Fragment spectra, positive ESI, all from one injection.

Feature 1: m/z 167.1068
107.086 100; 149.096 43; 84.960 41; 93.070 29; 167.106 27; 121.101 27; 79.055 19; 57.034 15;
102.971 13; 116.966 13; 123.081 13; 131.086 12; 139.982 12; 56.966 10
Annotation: Ion formula C10H15O2+; adduct and structure open. Estimated probability 1.00. Retention time: 138 s.
Annotated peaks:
- 57.034 = C3H5O+ loss of C7H10O
- 79.055 = C6H7+ loss of C4H8O2
- 93.070 = C7H9+ loss of C3H6O2
- 107.086 = C8H11+ loss of C2H4O2
- 121.101 = C9H13+ loss of CH2O2
- 123.081 = C8H11O+ loss of C2H4O
- 131.086 = C10H11+ loss of 2 H2O
- 149.096 = C10H13O+ loss of H2O
- 167.106 = precursor

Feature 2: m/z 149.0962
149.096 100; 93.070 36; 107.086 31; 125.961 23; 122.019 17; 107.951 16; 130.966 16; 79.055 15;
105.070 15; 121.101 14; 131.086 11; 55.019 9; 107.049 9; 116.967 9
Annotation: Ion formula C10H13O+; adduct and structure open. Estimated probability 1.00. Retention time: 138 s.
Annotated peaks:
- 55.019 = C3H3O+ loss of C7H10
- 79.055 = C6H7+ loss of C4H6O
- 93.070 = C7H9+ loss of C3H4O
- 105.070 = C8H9+ loss of C2H4O
- 107.049 = C7H7O+ loss of C3H6
- 107.086 = C8H11+ loss of C2H2O
- 121.101 = C9H13+ loss of CO
- 131.086 = C10H11+ loss of H2O
- 149.096 = precursor
Chance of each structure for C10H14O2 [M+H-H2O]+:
- 4-cyclohexa-1,5-dien-1-ylbutanoic acid, O=C(O)CCCC1=CCCC=C1 (4%)
- none of these (96%)

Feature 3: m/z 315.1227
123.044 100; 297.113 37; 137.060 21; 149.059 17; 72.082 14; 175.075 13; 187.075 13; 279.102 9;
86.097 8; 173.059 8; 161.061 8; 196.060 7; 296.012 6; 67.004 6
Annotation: C18H19O5+; most likely C18H18O5 as [M+H]+. No structure assigned. Estimated probability 0.75. Retention time: 141 s.
Annotated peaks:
- 123.044 = C7H7O2+ loss of C11H12O3
- 137.060 = C8H9O2+ loss of C10H10O3
- 149.059 = C9H9O2+ loss of C9H10O3
- 161.061 = C10H9O2+ loss of C8H10O3
- 175.075 = C11H11O2+ loss of C7H8O3
- 187.075 = C12H11O2+ loss of C6H8O3
- 279.102 = C18H15O3+ loss of 2 H2O
- 297.113 = C18H17O4+ loss of H2O

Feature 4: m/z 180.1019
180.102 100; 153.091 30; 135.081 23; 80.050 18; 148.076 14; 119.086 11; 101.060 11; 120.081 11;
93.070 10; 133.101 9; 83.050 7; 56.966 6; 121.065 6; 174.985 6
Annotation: Ion formula C10H14NO2+; adduct and structure open. May be an in-source fragment. Estimated probability 0.99. Retention time: 142 s.
Annotated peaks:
- 80.050 = C5H6N+ loss of C5H8O2
- 83.050 = C5H7O+ loss of C5H7NO
- 93.070 = C7H9+ loss of C3H5NO2
- 101.060 = C5H9O2+ loss of C5H5N
- 119.086 = C9H11+ loss of CH3NO2
- 120.081 = C8H10N+ loss of C2H4O2
- 121.065 = C8H9O+ loss of C2H5NO
- 135.081 = C9H11O+ loss of CH3NO
- 148.076 = C9H10NO+ loss of CH4O
- 153.091 = C9H13O2+ loss of HCN
- 180.102 = precursor

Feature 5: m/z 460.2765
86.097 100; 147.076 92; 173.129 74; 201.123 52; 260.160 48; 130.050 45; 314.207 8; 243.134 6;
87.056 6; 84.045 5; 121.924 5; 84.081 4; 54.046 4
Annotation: C20H38N5O7+; most likely C20H37N5O7 as [M+H]+. No structure assigned. Estimated probability 1.00. Retention time: 143 s.
Annotated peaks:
- 84.045 = C4H6NO+
- 84.081 = C5H10N+
- 86.097 = C5H12N+
- 87.056 = C3H7N2O+
- 130.050 = C5H8NO3+
- 147.076 = C5H11N2O3+
- 173.129 = C8H17N2O2+
- 201.123 = C9H17N2O3+
- 243.134 = C11H19N2O4+
- 260.160 = C11H22N3O4+
- 314.207 = C15H28N3O4+ loss of C5H10N2O3

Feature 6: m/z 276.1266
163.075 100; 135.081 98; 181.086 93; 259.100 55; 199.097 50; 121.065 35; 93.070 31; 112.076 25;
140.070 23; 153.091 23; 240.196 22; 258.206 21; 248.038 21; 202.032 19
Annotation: Ion formula C12H22NO4S+; adduct and structure open. Estimated probability 0.99. Retention time: 147 s.
Annotated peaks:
- 93.070 = C7H9+ loss of C5H13NO4S
- 121.065 = C8H9O+ loss of C4H13NO3S
- 135.081 = C9H11O+ loss of C3H11NO3S
- 153.091 = C9H13O2+ loss of C3H9NO2S
- 163.075 = C10H11O2+ loss of C2H11NO2S
- 181.086 = C10H13O3+ loss of C2H9NOS
- 199.097 = C10H15O4+ loss of C2H7NS
- 259.100 = C12H19O4S+ loss of NH3

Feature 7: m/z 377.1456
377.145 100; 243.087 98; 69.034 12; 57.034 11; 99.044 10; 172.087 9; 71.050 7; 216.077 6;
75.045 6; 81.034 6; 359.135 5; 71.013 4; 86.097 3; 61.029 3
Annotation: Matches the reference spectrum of Riboflavin. Formula C17H20N4O6, ion [M+H]+, structure n1c2c(O)nc(=O)nc-2n(CC(O)C(O)C(O)CO)c2cc(C)c(C)cc12. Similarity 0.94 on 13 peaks. Retention time: 149 s.
Annotated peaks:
- 57.034 = C3H5O+
- 61.029 = C2H5O2+
- 69.034 = C4H5O+
- 71.013 = C3H3O2+
- 71.050 = C4H7O+
- 75.045 = C3H7O2+
- 81.034 = C5H5O+
- 99.044 = C5H7O2+
- 172.087 = C10H10N3+
- 216.077 = C11H10N3O2+ loss of C6H11NO4
- 359.135 = C17H19N4O5+ loss of H2O
- 377.145 = precursor

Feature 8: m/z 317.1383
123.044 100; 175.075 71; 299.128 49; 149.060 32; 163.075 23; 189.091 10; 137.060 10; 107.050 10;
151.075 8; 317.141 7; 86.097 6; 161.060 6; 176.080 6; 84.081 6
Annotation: Ion formula C18H21O5+; adduct and structure open. Estimated probability 1.00. Retention time: 149 s.
Annotated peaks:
- 107.050 = C7H7O+
- 123.044 = C7H7O2+ loss of C11H14O3
- 137.060 = C8H9O2+ loss of C10H12O3
- 149.060 = C9H9O2+ loss of C9H12O3
- 151.075 = C9H11O2+ loss of C9H10O3
- 161.060 = C10H9O2+ loss of C8H12O3
- 163.075 = C10H11O2+ loss of C8H10O3
- 175.075 = C11H11O2+ loss of C7H10O3
- 189.091 = C12H13O2+ loss of C6H8O3
- 299.128 = C18H19O4+ loss of H2O
- 317.141 = precursor

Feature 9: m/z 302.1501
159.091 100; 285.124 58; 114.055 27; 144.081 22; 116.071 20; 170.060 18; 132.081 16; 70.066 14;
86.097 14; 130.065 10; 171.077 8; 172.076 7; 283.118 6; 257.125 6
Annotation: Formula C16H19N3O3, ion [M+H]+. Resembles trp-pro (NC(Cc1c[nH]c2ccccc12)C(=O)N1CCCC1C(=O)O) but not peak for peak; possibly an isomer. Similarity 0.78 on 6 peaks. Retention time: 150 s.
Annotated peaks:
- 132.081 = C9H10N+ loss of C7H10N2O3
- 144.081 = C10H10N+ loss of C6H10N2O3
- 159.091 = C10H11N2+ loss of C6H9NO3
- 170.060 = C11H8NO+ loss of C5H12N2O2
- 285.124 = C16H17N2O3+ loss of NH3

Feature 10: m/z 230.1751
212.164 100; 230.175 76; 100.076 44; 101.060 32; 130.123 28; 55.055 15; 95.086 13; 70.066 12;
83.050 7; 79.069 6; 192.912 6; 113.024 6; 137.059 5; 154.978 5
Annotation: Ion formula C12H24NO3+; adduct and structure open. Estimated probability 1.00. Retention time: 151 s.
Annotated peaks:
- 55.055 = C4H7+ loss of C8H17NO3
- 70.066 = C4H8N+ loss of C8H16O3
- 83.050 = C5H7O+ loss of C7H17NO2
- 95.086 = C7H11+ loss of C5H13NO3
- 100.076 = C5H10NO+ loss of C7H14O2
- 101.060 = C5H9O2+ loss of C7H15NO
- 113.024 = C5H5O3+ loss of C7H19N
- 130.123 = C7H16NO+ loss of C5H8O2
- 212.164 = C12H22NO2+ loss of H2O
- 230.175 = precursor

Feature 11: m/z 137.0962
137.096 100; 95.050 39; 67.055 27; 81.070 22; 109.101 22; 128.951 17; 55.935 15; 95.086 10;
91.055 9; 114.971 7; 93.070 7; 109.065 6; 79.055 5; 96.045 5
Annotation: Ion formula C9H13O+; adduct and structure open. Estimated probability 1.00. Retention time: 151 s.
Annotated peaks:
- 67.055 = C5H7+ loss of C4H6O
- 79.055 = C6H7+ loss of C3H6O
- 81.070 = C6H9+ loss of C3H4O
- 91.055 = C7H7+ loss of C2H6O
- 93.070 = C7H9+ loss of C2H4O
- 95.050 = C6H7O+ loss of C3H6
- 95.086 = C7H11+ loss of C2H2O
- 109.065 = C7H9O+ loss of C2H4
- 109.101 = C8H13+ loss of CO
- 137.096 = precursor

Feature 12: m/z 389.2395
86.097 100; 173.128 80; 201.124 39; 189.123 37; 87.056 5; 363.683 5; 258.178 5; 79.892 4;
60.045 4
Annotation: C17H33N4O6+; most likely C17H32N4O6 as [M+H]+. No structure assigned. Class: Polypeptides. Estimated probability 0.98. Retention time: 152 s.
Annotated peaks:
- 60.045 = C2H6NO+
- 86.097 = C5H12N+
- 87.056 = C3H7N2O+
- 173.128 = C8H17N2O2+
- 189.123 = C8H17N2O3+
- 201.124 = C9H17N2O3+ loss of C8H16N2O3
Chance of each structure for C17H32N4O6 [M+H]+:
- CC(C)CC(NC(=O)C(N)CO)C(=O)NC(CC(C)C)C(=O)NCC(=O)O (in silico) (12%)
- CCC(C)C(NC(=O)C(N)CO)C(=O)NC(CC(C)C)C(=O)NCC(=O)O (in silico) (3%)
- none of these (85%)

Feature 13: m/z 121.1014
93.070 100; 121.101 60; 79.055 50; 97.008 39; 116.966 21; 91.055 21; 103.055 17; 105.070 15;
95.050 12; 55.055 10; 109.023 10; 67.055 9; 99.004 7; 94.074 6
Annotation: Ion formula C9H13+; adduct and structure open. Estimated probability 1.00. Retention time: 152 s.
Annotated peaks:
- 55.055 = C4H7+ loss of C5H6
- 67.055 = C5H7+ loss of C4H6
- 79.055 = C6H7+ loss of C3H6
- 91.055 = C7H7+ loss of C2H6
- 93.070 = C7H9+ loss of C2H4
- 105.070 = C8H9+ loss of CH4
- 121.101 = precursor

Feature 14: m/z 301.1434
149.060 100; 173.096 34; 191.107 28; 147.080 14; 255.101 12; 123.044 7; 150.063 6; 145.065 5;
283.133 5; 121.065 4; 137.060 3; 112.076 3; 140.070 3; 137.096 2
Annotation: Ion formula C18H21O4+; adduct and structure open. Estimated probability 0.99. Retention time: 154 s.
Annotated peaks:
- 123.044 = C7H7O2+ loss of C11H14O2
- 145.065 = C10H9O+ loss of C8H12O3
- 147.080 = C10H11O+ loss of C8H10O3
- 149.060 = C9H9O2+ loss of C9H12O2
- 173.096 = C12H13O+ loss of C6H8O3
- 191.107 = C12H15O2+ loss of C6H6O2
- 283.133 = C18H19O3+ loss of H2O

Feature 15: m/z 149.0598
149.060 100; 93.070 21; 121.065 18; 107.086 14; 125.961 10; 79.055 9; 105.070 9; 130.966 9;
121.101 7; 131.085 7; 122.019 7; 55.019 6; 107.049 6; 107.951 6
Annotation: Ion formula C9H9O2+; adduct and structure open. Estimated probability 1.00. Retention time: 154 s.
Annotated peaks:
- 55.019 = C3H3O+ loss of C6H6O
- 79.055 = C6H7+ loss of C3H2O2
- 93.070 = C7H9+ loss of C2O2
- 105.070 = C8H9+ loss of CO2
- 107.049 = C7H7O+ loss of C2H2O
- 121.065 = C8H9O+ loss of CO
- 149.060 = precursor

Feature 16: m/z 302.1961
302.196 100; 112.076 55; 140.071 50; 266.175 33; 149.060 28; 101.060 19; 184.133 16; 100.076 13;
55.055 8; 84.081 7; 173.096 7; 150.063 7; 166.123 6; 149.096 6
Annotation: C15H28NO5+; most likely C15H27NO5 as [M+H]+. No structure assigned. Estimated probability 0.88. Retention time: 155 s.
Annotated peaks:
- 55.055 = C4H7+
- 84.081 = C5H10N+
- 100.076 = C5H10NO+
- 101.060 = C5H9O2+
- 112.076 = C6H10NO+ loss of C9H18O4
- 140.071 = C7H10NO2+ loss of C8H18O3
- 149.060 = C9H9O2+ loss of C6H19NO3
- 149.096 = C10H13O+ loss of C5H15NO4
- 166.123 = C10H16NO+ loss of C5H12O4
- 173.096 = C12H13O+ loss of C3H15NO4
- 184.133 = C10H18NO2+ loss of C5H10O3
- 266.175 = C15H24NO3+ loss of 2 H2O
- 302.196 = precursor

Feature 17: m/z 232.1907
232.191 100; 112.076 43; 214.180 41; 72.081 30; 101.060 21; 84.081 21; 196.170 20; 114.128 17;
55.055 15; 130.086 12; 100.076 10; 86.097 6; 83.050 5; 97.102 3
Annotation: C12H26NO3+; most likely C12H25NO3 as [M+H]+. No structure assigned. Estimated probability 0.98. Retention time: 157 s.
Annotated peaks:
- 55.055 = C4H7+ loss of C8H19NO3
- 72.081 = C4H10N+ loss of C8H16O3
- 83.050 = C5H7O+ loss of C7H19NO2
- 84.081 = C5H10N+ loss of C7H16O3
- 86.097 = C5H12N+ loss of C7H14O3
- 97.102 = C7H13+ loss of C5H13NO3
- 100.076 = C5H10NO+ loss of C7H16O2
- 101.060 = C5H9O2+ loss of C7H17NO
- 112.076 = C6H10NO+ loss of C6H16O2
- 114.128 = C7H16N+ loss of C5H10O3
- 130.086 = C6H12NO2+ loss of C6H14O
- 196.170 = C12H22NO+ loss of 2 H2O
- 214.180 = C12H24NO2+ loss of H2O
- 232.191 = precursor

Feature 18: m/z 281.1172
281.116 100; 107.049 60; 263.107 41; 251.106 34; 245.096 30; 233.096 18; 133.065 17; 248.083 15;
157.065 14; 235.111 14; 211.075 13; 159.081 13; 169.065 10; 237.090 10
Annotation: Level 4: C18H17O3+. Retention time: 159 s.
Annotated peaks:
- 107.049 = C7H7O+ loss of C11H10O2
- 133.065 = C9H9O+ loss of C9H8O2
- 157.065 = C11H9O+ loss of C7H8O2
- 159.081 = C11H11O+ loss of C7H6O2
- 169.065 = C12H9O+ loss of C6H8O2
- 211.075 = C14H11O2+ loss of C4H6O
- 233.096 = C17H13O+ loss of CH4O2
- 237.090 = C16H13O2+ loss of C2H4O
- 245.096 = C18H13O+ loss of 2 H2O
- 248.083 = C17H12O2+•
- 251.106 = C17H15O2+ loss of CH2O
- 263.107 = C18H15O2+ loss of H2O
- 281.116 = precursor

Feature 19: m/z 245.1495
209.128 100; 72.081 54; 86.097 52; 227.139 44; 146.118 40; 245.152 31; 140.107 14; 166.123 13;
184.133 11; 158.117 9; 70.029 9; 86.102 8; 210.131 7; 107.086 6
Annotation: Ion formula C11H21N2O4+; adduct and structure open. Estimated probability 0.99. Retention time: 160 s.
Annotated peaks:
- 70.029 = C3H4NO+ loss of C8H17NO3
- 72.081 = C4H10N+ loss of C7H11NO4
- 86.097 = C5H12N+ loss of C6H9NO4
- 107.086 = C8H11+ loss of C3H10N2O4
- 140.107 = C8H14NO+ loss of C3H7NO3
- 146.118 = C7H16NO2+ loss of C4H5NO2
- 158.117 = C8H16NO2+ loss of C3H5NO2
- 166.123 = C10H16NO+ loss of CH5NO3
- 184.133 = C10H18NO2+ loss of CH3NO2
- 209.128 = C11H17N2O2+ loss of 2 H2O
- 227.139 = C11H19N2O3+ loss of H2O
- 245.152 = precursor

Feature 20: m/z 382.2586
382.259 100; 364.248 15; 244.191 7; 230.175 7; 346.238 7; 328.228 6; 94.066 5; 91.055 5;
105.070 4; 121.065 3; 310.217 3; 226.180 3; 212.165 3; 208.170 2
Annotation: C21H36NO5+; most likely C21H35NO5 as [M+H]+. No structure assigned. Estimated probability 0.98. Retention time: 160 s.
Annotated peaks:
- 91.055 = C7H7+
- 94.066 = C6H8N+
- 105.070 = C8H9+
- 121.065 = C8H9O+
- 208.170 = C13H22NO+ loss of C8H14O4
- 212.165 = C12H22NO2+ loss of C9H14O3
- 226.180 = C13H24NO2+ loss of C8H12O3
- 230.175 = C12H24NO3+ loss of C9H12O2
- 244.191 = C13H26NO3+ loss of C8H10O2
- 310.217 = C21H28NO+ loss of H8O4
- 328.228 = C21H30NO2+ loss of 3 H2O
- 346.238 = C21H32NO3+ loss of 2 H2O
- 364.248 = C21H34NO4+ loss of H2O
- 382.259 = precursor

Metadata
Species: Rattus norvegicus
Acquired on: Q Exactive
This injection: material: feces; treatment: control diet; extract: methanol-water methanol-water (1:1); time: time point 2; latitude and longitude as deposited: 42.06 N, 87.67 W; method: C18 reverse phase, positive mode, Q Exactive; strain: Sprague Dawley
Dataset: ONR Primary - Stool and Plasma
MassIVE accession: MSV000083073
